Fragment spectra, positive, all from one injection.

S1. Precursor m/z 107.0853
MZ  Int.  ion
65.0388  468  C5H5+ loss of C3H6
70.9422  688
71.0496  1036
79.0545  7290  C6H7+ loss of C2H4
89.0599  996
90.0226  610
91.0544  10000  C7H7+ loss of CH4
93.0576  742
105.0700  4478
107.0856  9204  precursor
ID: Ion formula C8H11+; adduct and structure open. RT = 117 s.
Possible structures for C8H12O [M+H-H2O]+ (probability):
2,5-dimethylcyclohexa-2,4-dien-1-ol, CC1=CC=C(C)C(O)C1 0.07
1,5-dimethylcyclohexa-2,4-dien-1-ol, CC1=CC=CC(C)(O)C1 0.06
1,4-dimethylcyclohexa-2,4-dien-1-ol, CC1=CCC(C)(O)C=C1 0.05
none of these 0.82

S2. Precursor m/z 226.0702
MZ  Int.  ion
59.0497  405  C3H7O+
61.0290  1844  C2H5O2+
69.0340  2045  C4H5O+
71.0132  5952  C3H3O2+
73.0289  410  C3H5O2+
85.0287  10000  C4H5O2+
87.0443  729  C4H7O2+
91.0392  1276  C3H7O3+
97.0285  5166  C5H5O2+
99.0442  1056  C5H7O2+
102.0551  1588  C4H8NO2+
103.0391  4194  C4H7O3+
109.0285  929  C6H5O2+
111.0075  687  C5H3O3+
124.0390  5400  C6H6NO2+
127.0386  2272  C6H7O3+ loss of C4H5NO2
141.0179  730  C6H5O4+ loss of C4H7NO
145.0489  3562  C6H9O4+ loss of C4H3NO
151.0281  828
167.0699  1708  C9H11O3+ loss of CHNO2
173.0443  773  C7H9O5+ loss of C3H3N
177.0542  801
226.0699  4746  precursor
ID: Ion formula C10H12NO5+; adduct and structure open. RT = 117 s

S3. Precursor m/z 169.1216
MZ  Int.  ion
67.0547  482  C5H7+
69.0339  1392  C4H5O+
71.0496  947  C4H7O+ loss of C6H10O
81.0702  2876  C6H9+ loss of C4H8O2
91.0544  731  C7H7+ loss of C3H10O2
93.0700  2969  C7H9+ loss of C3H8O2
95.0857  2015  C7H11+ loss of C3H6O2
99.0442  1027  C5H7O2+ loss of C5H10
105.0700  948  C8H9+ loss of C2H8O2
107.0855  10000  C8H11+ loss of C2H6O2
109.0286  448
109.0646  2360  C7H9O+ loss of C3H8O
109.1011  3484  C8H13+ loss of C2H4O2
111.0443  448  C6H7O2+ loss of C4H10
111.0805  773  C7H11O+ loss of C3H6O
123.0803  1375  C8H11O+ loss of C2H6O
123.1166  3987  C9H15+ loss of CH2O2
133.1008  2491  C10H13+ loss of 2 H2O
151.1110  2664  C10H15O+ loss of H2O
169.1212  1628  precursor
ID: Likely formula C10H16O2 ([M+H]+, ion C10H17O2+). RT = 118 s

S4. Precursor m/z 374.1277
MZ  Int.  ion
69.0340  1307  C4H5O+
73.0473  1234
81.0340  606  C5H5O+
85.0287  8013  C4H5O2+
95.0128  419  C5H3O2+
97.0287  3005  C5H5O2+
109.0285  704  C6H5O2+
127.0387  3291  C6H7O3+
141.0177  10000  C6H5O4+
145.0494  3296  C6H9O4+
159.0285  1085  C6H7O5+
163.0599  561  C6H11O5+
164.9841  1698
191.0002  1209
206.9950  1294
212.9252  400
218.9952  674
244.9507  1091
ID: Likely formula C12H20O12 ([M+NH4]+, ion C12H24NO12+). RT = 118 s.
Possible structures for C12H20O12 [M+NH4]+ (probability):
Glca-gal, O=C(O)C1OC(OC2C(O)C(O)OC(CO)C2O)C(O)C(O)C1O 0.07
4-O-Glucopyranuronosyl-galactose, O=C(O)C1OC(OC2C(CO)OC(O)C(O)C2O)C(O)C(O)C1O 0.04
none of these 0.89

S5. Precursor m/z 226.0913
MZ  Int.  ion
59.0498  588  C3H7O+
61.0290  1581  C2H5O2+
69.0340  3164  C4H5O+
71.0133  6382  C3H3O2+
73.0289  648  C3H5O2+
85.0288  10000  C4H5O2+
91.0396  1333  C3H7O3+
97.0287  5928  C5H5O2+
99.0444  1186  C5H7O2+
101.0235  515  C4H5O3+
102.0551  1752
103.0392  4697  C4H7O3+
109.1012  475
113.0236  524  C5H5O3+
114.0914  1049
124.0391  5581
127.0390  3359  C6H7O3+ loss of CH9NO4
141.0181  1302  C6H5O4+ loss of CH11NO3
145.0493  4561  C6H9O4+ loss of CH7NO3
150.0269  532
151.0289  1259
167.0703  1405
173.0441  556  C7H9O5+ loss of 2 H2O + NH3
177.0549  594
ID: Ion formula C7H16NO7+; adduct and structure open. RT = 119 s

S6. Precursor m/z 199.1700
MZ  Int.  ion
55.0548  463  C4H7+
57.0341  600  C3H5O+
61.0289  504  C2H5O2+
69.0341  10000  C4H5O+
69.0705  9785  C5H9+
74.0969  1350
83.0496  2173  C5H7O+
83.0861  620  C6H11+
85.0287  1654  C4H5O2+
86.0322  479
87.0444  903  C4H7O2+
95.0857  432  C7H11+
99.0442  2174  C5H7O2+
111.0441  2549
111.1169  6118  C8H15+ loss of C4H8O2
121.1013  439  C9H13+ loss of C3H10O2
129.0545  3135
147.0648  6211
163.1483  495  C12H19+ loss of 2 H2O
165.0755  3665
183.0857  1705
ID: Ion formula C12H23O2+; adduct and structure open. RT = 119 s

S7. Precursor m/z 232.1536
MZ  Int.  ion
60.0813  1075  C3H10N+
85.0288  10000  C4H5O2+
127.1119  572  C8H15O+
173.0798  1169  C8H13O4+ loss of C3H9N
232.1534  2913  precursor
ID: CAR 4:0, C11H21NO4, [M+H]+; acylcarnitine by its class-specific fragments. The spectrum gives chain length, not branching or attachment site. RT = 120 s

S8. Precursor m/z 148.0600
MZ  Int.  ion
59.0496  1719  C3H7O+ loss of C2H3NO3
71.0495  473  C4H7O+ loss of CH3NO3
73.0653  2253  C4H9O+ loss of CHNO3
84.0447  10000  C4H6NO+ loss of CH2O2 + H2O
102.0548  2146  C4H8NO2+ loss of CH2O2
113.0594  578
121.0282  4346
130.0493  3340  C5H8NO3+ loss of H2O
ID: Ion formula C5H10NO4+; adduct and structure open. Likely class: Carboxylic acids and derivatives. RT = 125 s

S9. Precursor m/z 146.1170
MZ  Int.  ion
59.0498  929  C3H7O+ loss of C4H9NO
60.0451  1605  C2H6NO+ loss of C5H10O
68.9977  1777
69.0340  1334  C4H5O+ loss of C3H11NO
69.0704  3318  C5H9+ loss of C2H7NO2
72.0449  1268  C3H6NO+ loss of C4H10O
74.0242  1409  C2H4NO2+ loss of C5H12
83.0496  1455  C5H7O+ loss of C2H9NO
84.0447  5176  C4H6NO+ loss of C3H10O
85.0287  1078
86.0605  1411  C4H8NO+ loss of C3H8O
86.0968  10000  C5H12N+ loss of C2H4O2
87.0080  903
87.0809  1439  C5H11O+ loss of C2H5NO
96.9610  465
100.0395  1637
100.0757  638  C5H10NO+ loss of C2H6O
100.1123  2345  C6H14N+ loss of CH2O2
101.0597  601  C5H9O2+ loss of C2H7N
104.1071  5723  C5H14NO+ loss of C2H2O
105.9541  714
111.0077  1458
111.0439  896
128.0341  622
128.0704  1555
128.1068  5664  C7H14NO+ loss of H2O
128.9506  894
129.0179  3518
130.0496  5962
146.1172  2428  precursor
ID: Ion formula C7H16NO2+; adduct and structure open. RT = 126 s

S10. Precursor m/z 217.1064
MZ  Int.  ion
55.0549  450  C4H7+
69.0704  10000  C5H9+
73.0652  698  C4H9O+
83.0496  984  C5H7O+
83.0861  431  C6H11+
89.0602  1388  C4H9O2+
101.0600  835  C5H9O2+
111.0441  3496  C6H7O2+
111.1169  6738  C8H15+
155.0700  7271  C8H11O3+ loss of C2H6O2
170.9136  5908
173.0804  5942  C8H13O4+ loss of C2H4O
188.9242  3879
198.9095  825
217.1061  4390  precursor
ID: Likely formula C10H16O5 ([M+H]+, ion C10H17O5+). RT = 127 s.
Possible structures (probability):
Lactone G (AA-DEG), O=C1CCCCC(=O)OCCOCCO1 as [M+H]+ 0.30
bis(2-hydroxyethyl) hexanedioate, O=C(CCCCC(=O)OCCO)OCCO as [M+H-H2O]+ 0.10
6-[2-(2-hydroxyethoxy)ethoxy]-6-oxohexanoic acid, O=C(O)CCCCC(=O)OCCOCCO as [M+H-H2O]+ 0.03
none of these 0.57

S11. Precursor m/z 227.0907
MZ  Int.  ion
55.0549  444  C4H7+
69.0339  570  C4H5O+
69.0703  444  C5H9+
79.0544  438  C6H7+
84.0447  2330
85.0288  2133  C4H5O2+
87.0444  690  C4H7O2+
93.0702  500  C7H9+
95.0856  426  C7H11+
97.0287  807  C5H5O2+
107.0857  511  C8H11+
109.1015  534  C8H13+
111.0443  405  C6H7O2+
114.0914  2795
121.1011  602  C9H13+
124.0395  431
130.0497  6504
141.0904  616  C8H13O2+ loss of C3H2O3
141.9582  551
145.0492  471  C6H9O4+ loss of C5H6O
149.0593  2637  C9H9O2+ loss of C2H6O3
159.0441  476  C10H7O2+ loss of CH8O3
167.0698  10000  C9H11O3+ loss of C2H4O2
177.0543  3135  C10H9O3+ loss of CH6O2
186.9578  487
ID: Likely formula C11H14O5 ([M+H]+, ion C11H15O5+). RT = 130 s

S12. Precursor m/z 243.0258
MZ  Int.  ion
69.0340  1644  C4H5O+
81.0340  1925  C5H5O+
85.0289  1588  C4H5O2+
97.0289  450  C5H5O2+
98.9844  10000  H4O4P+
99.0443  1542  C5H7O2+
109.0285  8281  C6H5O2+
113.9362  427
127.0390  3152  C6H7O3+
127.0489  743
213.9329  608
ID: Ion formula C6H12O8P+; adduct and structure open. RT = 131 s

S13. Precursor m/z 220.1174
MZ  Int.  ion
70.0293  453  C3H4NO+
72.0449  2264  C3H6NO+
85.0651  731  C5H9O+
90.0553  10000  C3H8NO2+
95.0493  407  C6H7O+
98.0239  798  C4H4NO2+
116.0342  1581  C4H6NO3+ (piece *C(=O)NCCC(=O)O)
124.0755  1217  C7H10NO+ loss of C2H8O4
142.0859  478  C7H12NO2+ loss of C2H6O3
166.0860  455  C9H12NO2+ loss of 3 H2O
174.1122  502  C8H16NO3+ loss of CH2O2
184.0964  3875  C9H14NO3+ loss of 2 H2O
202.1068  4971  C9H16NO4+ loss of H2O
220.1173  3274  precursor
ID: Level 2: pantothenic acid | C9H17NO5 | [M+H]+ | CC(C)(CO)C(O)C(=O)NCCC(=O)O A positional isomer or stereoisomer could give the same spectrum. RT = 136 s

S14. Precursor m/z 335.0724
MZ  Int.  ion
81.0339  1851  C5H5O+
98.9843  10000  H4O4P+
109.0284  1060  C6H5O2+
163.0595  804  C6H11O5+
173.0205  1929  C3H10O6P+
261.0361  1908  C6H14O9P+ loss of C3H6O2
ID: Likely formula C9H19O11P ([M+H]+, ion C9H20O11P+). RT = 137 s.
Possible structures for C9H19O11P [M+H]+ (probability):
Glycerylphosphoinositol, O=P(O)(OCC(O)CO)OC1C(O)C(O)C(O)C(O)C1O 0.39
O=P(O)(OCC(O)CO)OC1OC(CO)C(O)C(O)C1O 0.04
O=P(O)(OC(CO)CO)OC1C(O)C(O)C(O)C(O)C1O (in silico) 0.03
none of these 0.54

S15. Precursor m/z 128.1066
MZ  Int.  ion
55.0186  460  C3H3O+ loss of C4H11N
55.0549  7422  C4H7+ loss of C3H7NO
57.0705  468  C4H9+ loss of C3H5NO
59.0497  1495  C3H7O+ loss of C4H7N
67.0547  587  C5H7+ loss of C2H7NO
68.9975  2125
69.0340  2011  C4H5O+ loss of C3H9N
69.0704  8597  C5H9+ loss of C2H5NO
71.0496  5166  C4H7O+ loss of C3H7N
72.0814  716  C4H10N+ loss of C3H4O
73.0652  1969  C4H9O+ loss of C3H5N
82.0655  10000  C5H8N+ loss of C2H6O
83.0495  2442  C5H7O+ loss of C2H7N
83.0859  9450  C6H11+ loss of CH3NO
85.0288  583
86.0605  516  C4H8NO+ loss of C3H6
86.0966  2323  C5H12N+ loss of C2H2O
95.0610  408
98.9844  1395
101.0598  1243
110.0316  416
111.0443  1511
111.0804  4296  C7H11O+ loss of NH3
111.1170  1331
128.1067  5078  precursor
ID: Ion formula C7H14NO+; adduct and structure open. RT = 138 s

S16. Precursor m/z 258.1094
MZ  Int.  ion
82.0655  682  C5H8N+
85.0288  605  C4H5O2+
86.0968  438  C5H12N+
104.1071  10000  C5H14NO+
124.9999  559  C2H6O4P+
128.0704  2690  C6H10NO2+
184.0726  692  C5H15NO4P+ loss of C3H6O2
212.0909  1698
ID: Ion formula C8H21NO6P+; adduct and structure open. RT = 144 s

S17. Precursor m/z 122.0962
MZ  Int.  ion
62.9296  99
67.0547  254  C5H7+ loss of C3H5N
69.0337  168
79.0546  1179  C6H7+ loss of C2H5N
79.8981  90
80.0498  150  C5H6N+ loss of C3H6
81.0702  943  C6H9+ loss of C2H3N
86.9929  213
90.0239  112
93.0577  118  C6H7N+•
93.0700  104  C7H9+ loss of CH3N
94.0655  179  C6H8N+ loss of C2H4
95.0493  230
95.0859  222  C7H11+ loss of HCN
103.9561  121
105.0024  109
105.0333  209
105.0698  165  C8H9+ loss of NH3
122.0963  10000  precursor
ID: Ion formula C8H12N+; adduct and structure open. RT = 146 s

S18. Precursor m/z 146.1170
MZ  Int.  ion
59.0498  2054  C3H7O+ loss of C4H9NO
60.0450  872  C2H6NO+ loss of C5H10O
68.9976  471
69.0340  1667  C4H5O+ loss of C3H11NO
69.0704  4111  C5H9+ loss of C2H7NO2
72.0450  465  C3H6NO+ loss of C4H10O
73.0651  485  C4H9O+ loss of C3H7NO
83.0495  1359  C5H7O+ loss of C2H9NO
83.0859  406  C6H11+ loss of CH5NO2
84.0447  2484  C4H6NO+ loss of C3H10O
85.0287  626
86.0968  10000  C5H12N+ loss of C2H4O2
87.0445  504  C4H7O2+ loss of C3H9N
87.0807  1407  C5H11O+ loss of C2H5NO
96.9613  877
98.9848  422
100.0394  614
100.0762  733  C5H10NO+ loss of C2H6O
100.1122  4102  C6H14N+ loss of CH2O2
101.0598  1265  C5H9O2+ loss of C2H7N
104.1071  5215  C5H14NO+ loss of C2H2O
105.9544  570
109.1014  406
110.0092  540
110.9112  429
111.0076  569
114.9718  552
128.0192  633
128.0706  744
128.1066  5132  C7H14NO+ loss of H2O
128.9508  2319
129.0187  1779
129.0910  690  C7H13O2+ loss of NH3
130.0498  2388
146.1176  2292  precursor
ID: Ion formula C7H16NO2+; adduct and structure open. RT = 147 s

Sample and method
Organisms in the study include: Bacteria, Fungi
MS platform: Q Exactive Plus
Material: building material coupon swab
Setting: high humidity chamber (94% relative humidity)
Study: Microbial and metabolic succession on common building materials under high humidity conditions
